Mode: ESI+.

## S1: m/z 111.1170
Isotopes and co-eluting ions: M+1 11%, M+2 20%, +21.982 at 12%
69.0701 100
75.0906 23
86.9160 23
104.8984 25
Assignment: The ion is C8H15+. Estimated probability 0.97. It comes off at 7.1 min. CE 35.
Structure candidates, most likely first: 5-methyl-4-methylidenehex-1-ene, C=CCC(=C)C(C)C as [M+H]+, p=0.07 | 1-methyl-3-propan-2-ylbicyclo[1.1.0]butane, CC(C)C12CC1(C)C2 as [M+H]+, p=0.04 | 1-Octen-3-ol, C=CC(O)CCCCC as [M+H-H2O]+, p=0.03 | other, p=0.86
Peak assignments: 69.0701 C5H9+ loss of C3H6

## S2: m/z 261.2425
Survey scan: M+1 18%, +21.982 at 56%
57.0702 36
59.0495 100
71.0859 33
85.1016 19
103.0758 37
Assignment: C15H33O3+; most likely C15H32O3 as [M+H]+. No structure assigned. Estimated probability 0.97. It comes off at 7.1 min. CE 35.
Structure candidates for C15H32O3 [M+H]+, most likely first: 1-[2-(2-methoxyethoxy)ethoxy]decane, CCCCCCCCCCOCCOCCOC, p=0.45 | other, p=0.55
Peak assignments: 103.0758 C5H11O2+ loss of C10H22O | 85.1016 C6H13+ loss of C9H20O3 | 71.0859 C5H11+ loss of C10H22O3 | 59.0495 C3H7O+ | 57.0702 C4H9+

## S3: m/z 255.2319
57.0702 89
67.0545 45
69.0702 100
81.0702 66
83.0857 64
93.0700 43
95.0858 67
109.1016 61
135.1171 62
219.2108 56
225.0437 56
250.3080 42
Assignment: The ion is C16H31O2+. Estimated probability 1.00. It comes off at 7.1 min. CE 35.
Peak assignments: 219.2108 C16H27+ loss of 2 H2O | 135.1171 C10H15+ loss of C6H16O2 | 109.1016 C8H13+ loss of C8H18O2 | 95.0858 C7H11+ loss of C9H20O2 | 93.0700 C7H9+ loss of C9H22O2 | 83.0857 C6H11+ loss of C10H20O2 | 81.0702 C6H9+ loss of C10H22O2 | 69.0702 C5H9+ loss of C11H22O2 | 67.0545 C5H7+ loss of C11H24O2 | 57.0702 C4H9+ loss of C12H22O2

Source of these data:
Organism or sample type: Vibrio cholerae
Acquired on: Thermo Fusion Orbitrap
Run details: strain: N16961 background; material: bacterial cells; method: rp pos; factor: mutanat; sample source: Bacterial origin
Study: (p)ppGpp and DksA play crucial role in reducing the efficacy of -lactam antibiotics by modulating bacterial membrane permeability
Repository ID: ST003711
